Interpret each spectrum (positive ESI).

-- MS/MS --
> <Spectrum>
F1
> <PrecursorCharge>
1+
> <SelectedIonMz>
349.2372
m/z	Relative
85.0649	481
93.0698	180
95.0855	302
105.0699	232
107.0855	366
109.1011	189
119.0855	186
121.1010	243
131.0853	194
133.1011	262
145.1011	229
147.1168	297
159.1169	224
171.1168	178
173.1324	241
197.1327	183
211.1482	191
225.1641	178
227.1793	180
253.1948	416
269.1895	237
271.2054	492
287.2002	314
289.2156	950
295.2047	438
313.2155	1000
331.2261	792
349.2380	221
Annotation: Ion C21H33O4+, likely [M+H]+ of C21H32O4; structure open. Likely class: Steroids and steroid derivatives. It comes off at 4.1 min.
Possible structures for C21H32O4 [M+H]+ (probability): CC(=O)C1(O)CCC2C3CCC4CC(O)CCC4(C)C3C(=O)CC21C (35%) | CC(=O)C1CCC2C3CCC4CC(O)C(O)CC4(C)C3C(=O)CC12C (9%) | Alfadolone, CC12CC(=O)C3C(CCC4CC(O)CCC43C)C1CCC2C(=O)CO (8%) | CC(=O)C1CCC2C3CCC4CC(=O)C(O)(O)CC4(C)C3CCC12C (4%) | CC(=O)C1CCC2C3CCC4CC5(O)CCC4(C)C3(O5)C(O)CC12C (3%) | not listed (41%)
Peaks: m/z 349.2380 precursor | m/z 331.2261 C21H31O3+ loss of H2O | m/z 313.2155 C21H29O2+ loss of 2 H2O | m/z 295.2047 C21H27O+ loss of 3 H2O | m/z 289.2156 C19H29O2+ loss of C2H4O2 | m/z 287.2002 C19H27O2+ loss of C2H6O2 | m/z 271.2054 C19H27O+ loss of C2H6O3 | m/z 269.1895 C19H25O+ loss of C2H8O3 | m/z 253.1948 C19H25+ loss of C2H8O4 | m/z 227.1793 C17H23+ loss of C4H10O4 | m/z 173.1324 C13H17+ loss of C8H16O4 | m/z 171.1168 C13H15+ loss of C8H18O4 | m/z 159.1169 C12H15+ loss of C9H18O4 | m/z 147.1168 C11H15+ | m/z 145.1011 C11H13+ | m/z 133.1011 C10H13+ | m/z 131.0853 C10H11+ | m/z 121.1010 C9H13+ | m/z 119.0855 C9H11+ | m/z 109.1011 C8H13+ | m/z 107.0855 C8H11+ | m/z 105.0699 C8H9+ | m/z 95.0855 C7H11+ | m/z 93.0698 C7H9+ | m/z 85.0649 C5H9O+

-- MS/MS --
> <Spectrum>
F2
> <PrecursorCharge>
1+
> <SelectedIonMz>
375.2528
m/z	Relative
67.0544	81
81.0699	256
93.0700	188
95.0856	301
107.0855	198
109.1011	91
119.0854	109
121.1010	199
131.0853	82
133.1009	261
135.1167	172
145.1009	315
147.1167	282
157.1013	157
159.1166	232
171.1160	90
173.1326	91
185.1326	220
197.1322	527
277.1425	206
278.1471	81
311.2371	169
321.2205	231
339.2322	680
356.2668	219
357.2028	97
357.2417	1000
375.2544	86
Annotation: Formula C23H34O4, ion [M+H]+. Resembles Digitoxigenin (CC12CCC(O)CC1CCC1C2CCC2(C)C(C3=CC(=O)OC3)CCC12O) but not peak for peak; possibly an isomer. (Steroids and steroid derivatives). It comes off at 4.0 min.
Peaks: m/z 375.2544 precursor | m/z 357.2417 C23H33O3+ loss of H2O | m/z 339.2322 C23H31O2+ loss of 2 H2O | m/z 321.2205 C23H29O+ loss of 3 H2O | m/z 197.1322 C15H17+ loss of C8H18O4 | m/z 185.1326 C14H17+ loss of C9H18O4 | m/z 173.1326 C13H17+ | m/z 171.1160 C13H15+ | m/z 159.1166 C12H15+ | m/z 157.1013 C12H13+ | m/z 147.1167 C11H15+ | m/z 145.1009 C11H13+ | m/z 135.1167 C10H15+ | m/z 133.1009 C10H13+ | m/z 131.0853 C10H11+ | m/z 121.1010 C9H13+ | m/z 119.0854 C9H11+ | m/z 109.1011 C8H13+ | m/z 107.0855 C8H11+ | m/z 95.0856 C7H11+ | m/z 93.0700 C7H9+ | m/z 81.0699 C6H9+

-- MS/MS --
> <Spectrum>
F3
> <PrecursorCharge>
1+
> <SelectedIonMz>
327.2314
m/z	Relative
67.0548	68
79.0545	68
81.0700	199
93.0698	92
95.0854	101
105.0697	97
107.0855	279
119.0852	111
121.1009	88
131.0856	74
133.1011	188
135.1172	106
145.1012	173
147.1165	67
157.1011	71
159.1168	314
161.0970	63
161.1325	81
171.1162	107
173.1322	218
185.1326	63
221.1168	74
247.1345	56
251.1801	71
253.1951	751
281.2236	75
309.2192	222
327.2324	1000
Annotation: Composition C22H31O2+; not identified further. It comes off at 4.1 min.
Peaks: m/z 327.2324 precursor | m/z 253.1951 C19H25+ loss of C3H6O2 | m/z 251.1801 C19H23+ loss of C3H8O2 | m/z 185.1326 C14H17+ loss of C8H14O2 | m/z 173.1322 C13H17+ loss of C9H14O2 | m/z 171.1162 C13H15+ loss of C9H16O2 | m/z 161.1325 C12H17+ loss of C10H14O2 | m/z 161.0970 C11H13O+ loss of C11H18O | m/z 159.1168 C12H15+ loss of C10H16O2 | m/z 157.1011 C12H13+ loss of C10H18O2 | m/z 147.1165 C11H15+ loss of C11H16O2 | m/z 145.1012 C11H13+ loss of C11H18O2 | m/z 135.1172 C10H15+ loss of C12H16O2 | m/z 133.1011 C10H13+ loss of C12H18O2 | m/z 131.0856 C10H11+ loss of C12H20O2 | m/z 121.1009 C9H13+ | m/z 119.0852 C9H11+ | m/z 107.0855 C8H11+ | m/z 105.0697 C8H9+ | m/z 95.0854 C7H11+ | m/z 93.0698 C7H9+ | m/z 81.0700 C6H9+ | m/z 79.0545 C6H7+ | m/z 67.0548 C5H7+

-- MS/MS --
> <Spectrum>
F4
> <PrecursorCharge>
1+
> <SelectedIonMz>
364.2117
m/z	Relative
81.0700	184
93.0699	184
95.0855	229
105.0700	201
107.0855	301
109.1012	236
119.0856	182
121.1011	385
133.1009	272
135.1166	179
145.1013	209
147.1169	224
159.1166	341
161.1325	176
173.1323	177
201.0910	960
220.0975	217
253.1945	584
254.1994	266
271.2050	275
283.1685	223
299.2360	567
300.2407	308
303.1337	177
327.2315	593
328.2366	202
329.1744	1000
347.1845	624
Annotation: Composition C20H30NO5+; not identified further. It comes off at 4.0 min.
Peaks: m/z 347.1845 C20H27O5+ loss of NH3 | m/z 329.1744 C20H25O4+ loss of H2O + NH3 | m/z 283.1685 C19H23O2+ loss of CH7NO3 | m/z 271.2050 C19H27O+ loss of CH3NO4 | m/z 253.1945 C19H25+ loss of CH5NO5 | m/z 220.0975 C12H14NO3+ loss of C8H16O2 | m/z 201.0910 C13H13O2+ loss of C7H17NO3 | m/z 173.1323 C13H17+ loss of C7H13NO5 | m/z 161.1325 C12H17+ | m/z 159.1166 C12H15+ | m/z 147.1169 C11H15+ | m/z 145.1013 C11H13+ | m/z 135.1166 C10H15+ | m/z 133.1009 C10H13+ | m/z 121.1011 C9H13+ | m/z 119.0856 C9H11+ | m/z 109.1012 C8H13+ | m/z 107.0855 C8H11+ | m/z 105.0700 C8H9+ | m/z 95.0855 C7H11+ | m/z 93.0699 C7H9+ | m/z 81.0700 C6H9+

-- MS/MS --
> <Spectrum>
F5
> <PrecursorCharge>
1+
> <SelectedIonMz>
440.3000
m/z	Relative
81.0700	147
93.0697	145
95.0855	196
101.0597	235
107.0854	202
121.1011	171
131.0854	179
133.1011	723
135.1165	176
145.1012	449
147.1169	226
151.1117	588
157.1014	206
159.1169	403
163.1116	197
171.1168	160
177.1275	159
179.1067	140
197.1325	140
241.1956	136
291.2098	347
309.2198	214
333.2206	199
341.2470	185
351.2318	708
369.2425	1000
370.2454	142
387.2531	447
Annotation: Ion C24H42NO6+, likely [M+NH4]+ of C24H38O6; structure open. It comes off at 4.1 min.
Peaks: m/z 387.2531 C24H35O4+ loss of 2 H2O + NH3 | m/z 369.2425 C24H33O3+ loss of H9NO3 | m/z 351.2318 C24H31O2+ loss of H11NO4 | m/z 341.2470 C23H33O2+ loss of CH9NO4 | m/z 291.2098 C22H27+ loss of C2H15NO6 | m/z 241.1956 C18H25+ loss of C6H17NO6 | m/z 197.1325 C15H17+ | m/z 179.1067 C11H15O2+ | m/z 177.1275 C12H17O+ | m/z 171.1168 C13H15+ | m/z 163.1116 C11H15O+ | m/z 159.1169 C12H15+ | m/z 157.1014 C12H13+ | m/z 151.1117 C10H15O+ | m/z 147.1169 C11H15+ | m/z 145.1012 C11H13+ | m/z 135.1165 C10H15+ | m/z 133.1011 C10H13+ | m/z 131.0854 C10H11+ | m/z 121.1011 C9H13+ | m/z 107.0854 C8H11+ | m/z 101.0597 C5H9O2+ | m/z 95.0855 C7H11+ | m/z 93.0697 C7H9+ | m/z 81.0700 C6H9+

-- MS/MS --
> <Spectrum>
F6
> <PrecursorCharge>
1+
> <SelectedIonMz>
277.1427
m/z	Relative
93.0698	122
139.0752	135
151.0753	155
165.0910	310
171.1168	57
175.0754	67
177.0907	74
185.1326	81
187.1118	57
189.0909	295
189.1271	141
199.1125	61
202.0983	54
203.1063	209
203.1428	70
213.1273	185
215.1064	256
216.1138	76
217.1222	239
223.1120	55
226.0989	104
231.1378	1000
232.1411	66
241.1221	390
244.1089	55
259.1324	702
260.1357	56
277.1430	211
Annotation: Composition C16H21O4+; not identified further. It comes off at 4.1 min.
Peaks: m/z 277.1430 precursor | m/z 259.1324 C16H19O3+ loss of H2O | m/z 241.1221 C16H17O2+ loss of 2 H2O | m/z 231.1378 C15H19O2+ loss of CH2O2 | m/z 226.0989 C15H14O2+• | m/z 223.1120 C16H15O+ loss of 3 H2O | m/z 217.1222 C14H17O2+ loss of C2H4O2 | m/z 215.1064 C14H15O2+ loss of C2H6O2 | m/z 213.1273 C15H17O+ loss of CH2O2 + H2O | m/z 203.1428 C14H19O+ loss of C2H2O3 | m/z 203.1063 C13H15O2+ loss of C3H6O2 | m/z 199.1125 C14H15O+ loss of C2H6O3 | m/z 189.1271 C13H17O+ loss of C3H4O3 | m/z 189.0909 C12H13O2+ loss of C4H8O2 | m/z 187.1118 C13H15O+ loss of C3H6O3 | m/z 185.1326 C14H17+ loss of C2H4O4 | m/z 177.0907 C11H13O2+ loss of C5H8O2 | m/z 175.0754 C11H11O2+ loss of C5H10O2 | m/z 171.1168 C13H15+ loss of C3H6O4 | m/z 165.0910 C10H13O2+ loss of C6H8O2 | m/z 151.0753 C9H11O2+ loss of C7H10O2 | m/z 139.0752 C8H11O2+ loss of C8H10O2 | m/z 93.0698 C7H9+ loss of C9H12O4

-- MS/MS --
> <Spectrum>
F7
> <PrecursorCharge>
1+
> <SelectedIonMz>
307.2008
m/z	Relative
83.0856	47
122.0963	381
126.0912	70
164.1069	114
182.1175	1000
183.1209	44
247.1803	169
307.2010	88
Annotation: Tentative composition C17H27N2O3+. It comes off at 4.1 min.
Peaks: m/z 307.2010 precursor | m/z 247.1803 C15H23N2O+ loss of C2H4O2 | m/z 182.1175 C10H16NO2+ loss of C7H11NO | m/z 164.1069 C10H14NO+ loss of C7H13NO2 | m/z 126.0912 C7H12NO+ loss of C10H15NO2 | m/z 122.0963 C8H12N+ loss of C9H15NO3 | m/z 83.0856 C6H11+

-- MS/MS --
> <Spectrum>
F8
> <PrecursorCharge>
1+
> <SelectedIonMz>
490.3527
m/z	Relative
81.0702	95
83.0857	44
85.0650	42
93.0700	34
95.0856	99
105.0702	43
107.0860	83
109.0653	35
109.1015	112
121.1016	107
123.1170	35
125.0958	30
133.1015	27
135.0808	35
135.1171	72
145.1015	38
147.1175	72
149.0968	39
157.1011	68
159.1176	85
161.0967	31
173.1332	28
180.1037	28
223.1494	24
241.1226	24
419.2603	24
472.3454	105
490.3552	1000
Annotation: Composition C29H48NO5+; not identified further. It comes off at 4.1 min.
Peaks: m/z 490.3552 precursor | m/z 241.1226 C16H17O2+ | m/z 173.1332 C13H17+ | m/z 161.0967 C11H13O+ | m/z 159.1176 C12H15+ | m/z 157.1011 C12H13+ | m/z 149.0968 C10H13O+ | m/z 147.1175 C11H15+ | m/z 145.1015 C11H13+ | m/z 135.1171 C10H15+ | m/z 135.0808 C9H11O+ | m/z 133.1015 C10H13+ | m/z 125.0958 C8H13O+ | m/z 123.1170 C9H15+ | m/z 121.1016 C9H13+ | m/z 109.1015 C8H13+ | m/z 109.0653 C7H9O+ | m/z 107.0860 C8H11+ | m/z 105.0702 C8H9+ | m/z 95.0856 C7H11+ | m/z 93.0700 C7H9+ | m/z 85.0650 C5H9O+ | m/z 83.0857 C6H11+ | m/z 81.0702 C6H9+

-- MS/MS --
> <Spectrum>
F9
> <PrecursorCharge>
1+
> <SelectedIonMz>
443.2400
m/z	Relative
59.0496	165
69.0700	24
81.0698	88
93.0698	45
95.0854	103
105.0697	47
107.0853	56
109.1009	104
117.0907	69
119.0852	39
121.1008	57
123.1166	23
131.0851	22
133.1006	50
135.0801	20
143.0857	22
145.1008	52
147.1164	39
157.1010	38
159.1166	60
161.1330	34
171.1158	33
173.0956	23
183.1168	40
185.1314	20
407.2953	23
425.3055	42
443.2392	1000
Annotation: Ion C24H36NaO6+, likely [M+Na]+ of C24H36O6; structure open. It comes off at 4.1 min.
Peaks: m/z 443.2392 precursor | m/z 183.1168 C14H15+ | m/z 173.0956 C12H13O+ | m/z 171.1158 C13H15+ | m/z 161.1330 C12H17+ | m/z 159.1166 C12H15+ | m/z 157.1010 C12H13+ | m/z 147.1164 C11H15+ | m/z 145.1008 C11H13+ | m/z 143.0857 C11H11+ | m/z 135.0801 C9H11O+ | m/z 133.1006 C10H13+ | m/z 131.0851 C10H11+ | m/z 123.1166 C9H15+ | m/z 121.1008 C9H13+ | m/z 119.0852 C9H11+ | m/z 117.0907 C6H13O2+ | m/z 109.1009 C8H13+ | m/z 107.0853 C8H11+ | m/z 105.0697 C8H9+ | m/z 95.0854 C7H11+ | m/z 93.0698 C7H9+ | m/z 81.0698 C6H9+ | m/z 69.0700 C5H9+ | m/z 59.0496 C3H7O+

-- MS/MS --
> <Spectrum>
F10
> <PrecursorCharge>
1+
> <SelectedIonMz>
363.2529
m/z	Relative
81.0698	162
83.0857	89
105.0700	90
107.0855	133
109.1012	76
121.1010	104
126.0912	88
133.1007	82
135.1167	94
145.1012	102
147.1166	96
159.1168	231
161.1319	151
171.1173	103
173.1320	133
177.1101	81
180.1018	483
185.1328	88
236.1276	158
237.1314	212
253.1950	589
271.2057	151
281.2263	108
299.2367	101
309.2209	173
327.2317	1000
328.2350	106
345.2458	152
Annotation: Composition C22H35O4+; not identified further. Likely class: Steroids and steroid derivatives. It comes off at 4.1 min.
Possible structures for C22H34O4 [M+H]+ (probability): CC1C(=O)OC2CC3C4CCC5CC(O)C(O)CC5(C)C4CCC3(C)C21 (8%) | CC1C(=O)OC2CC3C4CC(O)C5CC(O)CCC5(C)C4CCC3(C)C21 (6%) | CC(C(=O)O)C1CCC2C3CCC4CC(O)CCC4(C)C3C(=O)CC12C (4%) | CC1C(=O)OC2CC3C4CCC5CC(O)CCC5(C)C4CC(O)C3(C)C21 (4%) | not listed (78%)
Peaks: m/z 327.2317 C22H31O2+ loss of 2 H2O | m/z 309.2209 C22H29O+ loss of 3 H2O | m/z 299.2367 C21H31O+ loss of CH2O2 + H2O | m/z 281.2263 C21H29+ loss of CH6O4 | m/z 271.2057 C19H27O+ loss of C3H8O3 | m/z 253.1950 C19H25+ loss of C3H10O4 | m/z 185.1328 C14H17+ loss of C8H18O4 | m/z 173.1320 C13H17+ loss of C9H18O4 | m/z 171.1173 C13H15+ loss of C9H20O4 | m/z 161.1319 C12H17+ | m/z 159.1168 C12H15+ | m/z 147.1166 C11H15+ | m/z 145.1012 C11H13+ | m/z 135.1167 C10H15+ | m/z 133.1007 C10H13+ | m/z 121.1010 C9H13+ | m/z 109.1012 C8H13+ | m/z 107.0855 C8H11+ | m/z 105.0700 C8H9+ | m/z 83.0857 C6H11+ | m/z 81.0698 C6H9+

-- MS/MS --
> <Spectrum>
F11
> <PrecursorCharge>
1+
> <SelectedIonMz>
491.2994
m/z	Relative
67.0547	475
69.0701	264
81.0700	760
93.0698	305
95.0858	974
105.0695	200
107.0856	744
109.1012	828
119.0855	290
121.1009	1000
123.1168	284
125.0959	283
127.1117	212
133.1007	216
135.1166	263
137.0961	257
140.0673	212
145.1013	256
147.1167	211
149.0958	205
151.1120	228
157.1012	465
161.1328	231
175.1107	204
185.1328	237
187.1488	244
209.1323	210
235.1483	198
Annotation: Tentative composition C28H43O7+. It comes off at 4.0 min.
Peaks: m/z 235.1483 C18H19+ | m/z 209.1323 C16H17+ | m/z 187.1488 C14H19+ | m/z 185.1328 C14H17+ | m/z 175.1107 C12H15O+ | m/z 161.1328 C12H17+ | m/z 157.1012 C12H13+ | m/z 151.1120 C10H15O+ | m/z 149.0958 C10H13O+ | m/z 147.1167 C11H15+ | m/z 145.1013 C11H13+ | m/z 137.0961 C9H13O+ | m/z 135.1166 C10H15+ | m/z 133.1007 C10H13+ | m/z 127.1117 C8H15O+ | m/z 125.0959 C8H13O+ | m/z 123.1168 C9H15+ | m/z 121.1009 C9H13+ | m/z 119.0855 C9H11+ | m/z 109.1012 C8H13+ | m/z 107.0856 C8H11+ | m/z 105.0695 C8H9+ | m/z 95.0858 C7H11+ | m/z 93.0698 C7H9+ | m/z 81.0700 C6H9+ | m/z 69.0701 C5H9+ | m/z 67.0547 C5H7+

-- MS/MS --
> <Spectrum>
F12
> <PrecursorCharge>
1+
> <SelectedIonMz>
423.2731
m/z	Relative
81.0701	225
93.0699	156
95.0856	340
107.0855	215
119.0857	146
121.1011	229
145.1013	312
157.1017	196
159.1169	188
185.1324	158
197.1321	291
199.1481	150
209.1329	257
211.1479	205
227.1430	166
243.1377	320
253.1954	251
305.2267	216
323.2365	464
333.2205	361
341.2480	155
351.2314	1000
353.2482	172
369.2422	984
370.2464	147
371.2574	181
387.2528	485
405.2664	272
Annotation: Composition C24H39O6+; not identified further. Likely class: Steroids and steroid derivatives. It comes off at 4.0 min.
Peaks: m/z 387.2528 C24H35O4+ loss of 2 H2O | m/z 369.2422 C24H33O3+ loss of 3 H2O | m/z 351.2314 C24H31O2+ loss of H8O4 | m/z 341.2480 C23H33O2+ loss of CH6O4 | m/z 333.2205 C24H29O+ loss of H10O5 | m/z 323.2365 C23H31O+ loss of CH8O5 | m/z 305.2267 C23H29+ loss of CH10O6 | m/z 227.1430 C16H19O+ loss of C8H20O5 | m/z 211.1479 C16H19+ | m/z 209.1329 C16H17+ | m/z 199.1481 C15H19+ | m/z 197.1321 C15H17+ | m/z 185.1324 C14H17+ | m/z 159.1169 C12H15+ | m/z 157.1017 C12H13+ | m/z 145.1013 C11H13+ | m/z 121.1011 C9H13+ | m/z 119.0857 C9H11+ | m/z 107.0855 C8H11+ | m/z 95.0856 C7H11+ | m/z 93.0699 C7H9+ | m/z 81.0701 C6H9+

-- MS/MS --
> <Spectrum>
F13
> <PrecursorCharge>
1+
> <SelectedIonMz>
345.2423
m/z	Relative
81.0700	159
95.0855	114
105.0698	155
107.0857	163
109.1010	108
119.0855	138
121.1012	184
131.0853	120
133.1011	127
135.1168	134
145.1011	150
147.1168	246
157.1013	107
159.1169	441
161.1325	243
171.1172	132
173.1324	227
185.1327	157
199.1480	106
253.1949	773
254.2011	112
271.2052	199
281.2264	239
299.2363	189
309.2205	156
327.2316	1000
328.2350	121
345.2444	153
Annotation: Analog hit: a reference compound | CC1(C(=O)O)CCCC2(C)C1CCC13CC(CCC21)C1(CO)OC31 | [M+H-H2O]+ | delta +28.0313 | +C2H4. Ion formula C22H33O3+. The formula is firmer than the structure. Possibly an in-source product of F10. It comes off at 4.1 min.
Peaks: m/z 345.2444 precursor | m/z 327.2316 C22H31O2+ loss of H2O | m/z 309.2205 C22H29O+ loss of 2 H2O | m/z 299.2363 C21H31O+ loss of CH2O2 | m/z 281.2264 C21H29+ loss of CH2O2 + H2O | m/z 271.2052 C19H27O+ loss of C3H6O2 | m/z 253.1949 C19H25+ loss of C3H8O3 | m/z 199.1480 C15H19+ loss of C7H14O3 | m/z 185.1327 C14H17+ loss of C8H16O3 | m/z 173.1324 C13H17+ loss of C9H16O3 | m/z 171.1172 C13H15+ loss of C9H18O3 | m/z 161.1325 C12H17+ loss of C10H16O3 | m/z 159.1169 C12H15+ loss of C10H18O3 | m/z 157.1013 C12H13+ loss of C10H20O3 | m/z 147.1168 C11H15+ loss of C11H18O3 | m/z 145.1011 C11H13+ | m/z 135.1168 C10H15+ | m/z 133.1011 C10H13+ | m/z 131.0853 C10H11+ | m/z 121.1012 C9H13+ | m/z 119.0855 C9H11+ | m/z 109.1010 C8H13+ | m/z 107.0857 C8H11+ | m/z 105.0698 C8H9+ | m/z 95.0855 C7H11+ | m/z 81.0700 C6H9+

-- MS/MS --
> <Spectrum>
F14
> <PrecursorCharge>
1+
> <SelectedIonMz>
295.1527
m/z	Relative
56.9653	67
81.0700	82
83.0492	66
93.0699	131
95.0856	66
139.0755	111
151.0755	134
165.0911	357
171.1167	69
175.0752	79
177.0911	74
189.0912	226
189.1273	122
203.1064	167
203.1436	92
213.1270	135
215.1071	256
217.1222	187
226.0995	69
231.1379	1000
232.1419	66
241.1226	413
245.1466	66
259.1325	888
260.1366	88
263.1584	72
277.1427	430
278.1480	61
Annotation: Ion C16H23O5+, likely [M+H]+ of C16H22O5; structure open. It comes off at 4.1 min.
Possible structures for C16H22O5 [M+H]+ (probability): Tocopheronic acid, CC1=C(C)C(=O)C(CCC(C)(O)CCC(=O)O)=C(C)C1=O (48%) | not listed (52%)
Peaks: m/z 277.1427 C16H21O4+ loss of H2O | m/z 259.1325 C16H19O3+ loss of 2 H2O | m/z 241.1226 C16H17O2+ loss of 3 H2O | m/z 231.1379 C15H19O2+ loss of CH2O2 + H2O | m/z 217.1222 C14H17O2+ loss of C2H6O3 | m/z 215.1071 C14H15O2+ loss of C2H8O3 | m/z 213.1270 C15H17O+ loss of CH6O4 | m/z 203.1436 C14H19O+ loss of C2H4O4 | m/z 203.1064 C13H15O2+ loss of C3H8O3 | m/z 189.1273 C13H17O+ loss of C3H6O4 | m/z 189.0912 C12H13O2+ loss of C4H10O3 | m/z 177.0911 C11H13O2+ loss of C5H10O3 | m/z 175.0752 C11H11O2+ loss of C5H12O3 | m/z 171.1167 C13H15+ loss of C3H8O5 | m/z 165.0911 C10H13O2+ loss of C6H10O3 | m/z 151.0755 C9H11O2+ loss of C7H12O3 | m/z 139.0755 C8H11O2+ loss of C8H12O3 | m/z 95.0856 C7H11+ | m/z 93.0699 C7H9+ | m/z 83.0492 C5H7O+ | m/z 81.0700 C6H9+

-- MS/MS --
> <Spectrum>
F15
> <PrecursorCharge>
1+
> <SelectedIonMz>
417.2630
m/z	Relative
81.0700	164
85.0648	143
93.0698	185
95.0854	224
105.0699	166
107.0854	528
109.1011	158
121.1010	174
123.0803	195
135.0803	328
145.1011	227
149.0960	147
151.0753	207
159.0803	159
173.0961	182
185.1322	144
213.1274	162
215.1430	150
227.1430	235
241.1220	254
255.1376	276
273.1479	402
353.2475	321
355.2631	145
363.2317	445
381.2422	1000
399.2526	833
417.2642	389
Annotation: Composition C25H37O5+; not identified further. Likely class: Prenol lipids. It comes off at 4.2 min.
Peaks: m/z 417.2642 precursor | m/z 399.2526 C25H35O4+ loss of H2O | m/z 381.2422 C25H33O3+ loss of 2 H2O | m/z 363.2317 C25H31O2+ loss of 3 H2O | m/z 355.2631 C24H35O2+ loss of CH2O3 | m/z 353.2475 C24H33O2+ loss of CH2O2 + H2O | m/z 273.1479 C17H21O3+ loss of C8H16O2 | m/z 255.1376 C17H19O2+ loss of C8H18O3 | m/z 241.1220 C16H17O2+ loss of C9H20O3 | m/z 227.1430 C16H19O+ loss of C9H18O4 | m/z 215.1430 C15H19O+ | m/z 213.1274 C15H17O+ | m/z 185.1322 C14H17+ | m/z 173.0961 C12H13O+ | m/z 159.0803 C11H11O+ | m/z 151.0753 C9H11O2+ | m/z 149.0960 C10H13O+ | m/z 145.1011 C11H13+ | m/z 135.0803 C9H11O+ | m/z 123.0803 C8H11O+ | m/z 121.1010 C9H13+ | m/z 109.1011 C8H13+ | m/z 107.0854 C8H11+ | m/z 105.0699 C8H9+ | m/z 95.0854 C7H11+ | m/z 93.0698 C7H9+ | m/z 85.0648 C5H9O+ | m/z 81.0700 C6H9+

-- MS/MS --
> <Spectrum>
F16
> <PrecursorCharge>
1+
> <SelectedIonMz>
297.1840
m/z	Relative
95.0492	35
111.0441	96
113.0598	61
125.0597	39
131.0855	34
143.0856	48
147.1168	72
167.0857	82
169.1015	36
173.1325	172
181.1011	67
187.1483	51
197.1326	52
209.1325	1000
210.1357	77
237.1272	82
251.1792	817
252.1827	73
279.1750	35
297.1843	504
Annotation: Ion C20H25O2+, likely [M+H]+ of C20H24O2; structure open. It comes off at 4.1 min.
Possible structures for C20H24O2 [M+H]+ (probability): CC(C)c1ccc2c(c1)CCC1C3=C(CCC21C)C(=O)OC3 (44%) | not listed (56%)
Peaks: m/z 297.1843 precursor | m/z 251.1792 C19H23+ loss of CH2O2 | m/z 237.1272 C17H17O+ loss of C3H8O | m/z 209.1325 C16H17+ loss of C4H8O2 | m/z 197.1326 C15H17+ loss of C5H8O2 | m/z 187.1483 C14H19+ loss of C6H6O2 | m/z 181.1011 C14H13+ loss of C6H12O2 | m/z 173.1325 C13H17+ loss of C7H8O2 | m/z 167.0857 C13H11+ loss of C7H14O2 | m/z 147.1168 C11H15+ loss of C9H10O2 | m/z 143.0856 C11H11+ loss of C9H14O2 | m/z 113.0598 C6H9O2+ loss of C14H16 | m/z 111.0441 C6H7O2+ loss of C14H18

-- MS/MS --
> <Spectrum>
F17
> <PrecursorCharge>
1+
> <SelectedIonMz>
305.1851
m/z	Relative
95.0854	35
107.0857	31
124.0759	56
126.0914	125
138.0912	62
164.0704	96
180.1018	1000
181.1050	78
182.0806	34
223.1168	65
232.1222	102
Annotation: Composition C17H25N2O3+; not identified further. May be an in-source fragment. It comes off at 4.2 min.
Peaks: m/z 180.1018 C10H14NO2+ loss of C7H11NO | m/z 164.0704 C9H10NO2+ loss of C8H15NO | m/z 138.0912 C8H12NO+ loss of C9H13NO2 | m/z 126.0914 C7H12NO+ loss of C10H13NO2 | m/z 124.0759 C7H10NO+ loss of C10H15NO2

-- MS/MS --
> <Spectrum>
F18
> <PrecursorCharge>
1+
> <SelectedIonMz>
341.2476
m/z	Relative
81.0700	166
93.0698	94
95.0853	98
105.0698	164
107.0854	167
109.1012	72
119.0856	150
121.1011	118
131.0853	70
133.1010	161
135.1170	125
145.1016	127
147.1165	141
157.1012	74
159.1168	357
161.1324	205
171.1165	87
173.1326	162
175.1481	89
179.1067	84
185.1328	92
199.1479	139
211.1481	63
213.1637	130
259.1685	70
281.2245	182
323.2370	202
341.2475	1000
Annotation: Composition C23H33O2+; not identified further. Likely class: Steroids and steroid derivatives. It comes off at 4.1 min.
Peaks: m/z 341.2475 precursor | m/z 323.2370 C23H31O+ loss of H2O | m/z 259.1685 C17H23O2+ loss of C6H10 | m/z 213.1637 C16H21+ loss of C7H12O2 | m/z 211.1481 C16H19+ loss of C7H14O2 | m/z 199.1479 C15H19+ loss of C8H14O2 | m/z 185.1328 C14H17+ loss of C9H16O2 | m/z 179.1067 C11H15O2+ loss of C12H18 | m/z 175.1481 C13H19+ loss of C10H14O2 | m/z 173.1326 C13H17+ loss of C10H16O2 | m/z 171.1165 C13H15+ loss of C10H18O2 | m/z 161.1324 C12H17+ loss of C11H16O2 | m/z 159.1168 C12H15+ loss of C11H18O2 | m/z 157.1012 C12H13+ loss of C11H20O2 | m/z 147.1165 C11H15+ loss of C12H18O2 | m/z 145.1016 C11H13+ loss of C12H20O2 | m/z 135.1170 C10H15+ | m/z 133.1010 C10H13+ | m/z 131.0853 C10H11+ | m/z 121.1011 C9H13+ | m/z 119.0856 C9H11+ | m/z 109.1012 C8H13+ | m/z 107.0854 C8H11+ | m/z 105.0698 C8H9+ | m/z 95.0853 C7H11+ | m/z 93.0698 C7H9+ | m/z 81.0700 C6H9+

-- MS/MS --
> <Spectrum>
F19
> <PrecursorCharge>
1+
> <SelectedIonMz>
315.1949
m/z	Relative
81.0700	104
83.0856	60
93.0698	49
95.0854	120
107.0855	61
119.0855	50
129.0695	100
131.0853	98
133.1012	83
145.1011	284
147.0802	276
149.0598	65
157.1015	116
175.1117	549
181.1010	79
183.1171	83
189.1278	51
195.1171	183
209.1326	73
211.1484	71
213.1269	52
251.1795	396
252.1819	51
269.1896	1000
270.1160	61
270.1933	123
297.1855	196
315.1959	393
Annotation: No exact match. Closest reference: 7-hydroxy-1,4a-dimethyl-9-oxo-7-propan-2-yl-2,3,4,4b,5,6,10,10a-octahydrophenanthrene-1-carboxylic acid, CC(C)C1(O)C=C2C(=O)CC3C(C)(C(=O)O)CCCC3(C)C2CC1 ([M+H-H2O]+ 317.2111), shifted by -2.0157 (-H2). That gives C20H27O3+. Treat the relationship as a lead only. It comes off at 4.0 min.
Peaks: m/z 315.1959 precursor | m/z 297.1855 C20H25O2+ loss of H2O | m/z 269.1896 C19H25O+ loss of CH2O2 | m/z 251.1795 C19H23+ loss of CH2O2 + H2O | m/z 213.1269 C15H17O+ loss of C5H10O2 | m/z 211.1484 C16H19+ loss of C4H8O3 | m/z 209.1326 C16H17+ loss of C4H10O3 | m/z 195.1171 C15H15+ loss of C5H12O3 | m/z 189.1278 C13H17O+ loss of C7H10O2 | m/z 175.1117 C12H15O+ loss of C8H12O2 | m/z 157.1015 C12H13+ loss of C8H14O3 | m/z 147.0802 C10H11O+ loss of C10H16O2 | m/z 145.1011 C11H13+ loss of C9H14O3 | m/z 133.1012 C10H13+ loss of C10H14O3 | m/z 131.0853 C10H11+ loss of C10H16O3 | m/z 119.0855 C9H11+ loss of C11H16O3 | m/z 107.0855 C8H11+ | m/z 95.0854 C7H11+ | m/z 93.0698 C7H9+ | m/z 81.0700 C6H9+

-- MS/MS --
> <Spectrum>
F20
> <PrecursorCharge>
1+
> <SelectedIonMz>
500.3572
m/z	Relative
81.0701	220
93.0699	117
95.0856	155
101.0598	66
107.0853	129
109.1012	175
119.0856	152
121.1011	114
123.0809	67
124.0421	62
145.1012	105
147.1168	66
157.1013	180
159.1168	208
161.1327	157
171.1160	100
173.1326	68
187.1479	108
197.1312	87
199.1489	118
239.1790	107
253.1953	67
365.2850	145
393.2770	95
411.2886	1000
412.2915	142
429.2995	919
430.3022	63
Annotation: Ion C27H50NO7+, likely [M+NH4]+ of C27H46O7; structure open. Likely class: Steroids and steroid derivatives. It comes off at 4.0 min.
Peaks: m/z 429.2995 C27H41O4+ loss of H9NO3 | m/z 411.2886 C27H39O3+ loss of H11NO4 | m/z 365.2850 C26H37O+ loss of CH13NO6 | m/z 253.1953 C19H25+ | m/z 239.1790 C18H23+ | m/z 199.1489 C15H19+ | m/z 187.1479 C14H19+ | m/z 173.1326 C13H17+ | m/z 171.1160 C13H15+ | m/z 161.1327 C12H17+ | m/z 159.1168 C12H15+ | m/z 157.1013 C12H13+ | m/z 147.1168 C11H15+ | m/z 145.1012 C11H13+ | m/z 123.0809 C8H11O+ | m/z 121.1011 C9H13+ | m/z 119.0856 C9H11+ | m/z 109.1012 C8H13+ | m/z 107.0853 C8H11+ | m/z 101.0598 C5H9O2+ | m/z 95.0856 C7H11+ | m/z 93.0699 C7H9+ | m/z 81.0701 C6H9+

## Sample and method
Organism or sample type: Rattus norvegicus
Instrument: maXis
Preparation in this study: Fecal pellets (50 mg) extracted in 50% MeOH with bead homogenization, lyophilized and resuspended. Kinetex C18 UHPLC with a water/acetonitrile formic acid gradient, positive ESI, data-dependent MS/MS.
Sample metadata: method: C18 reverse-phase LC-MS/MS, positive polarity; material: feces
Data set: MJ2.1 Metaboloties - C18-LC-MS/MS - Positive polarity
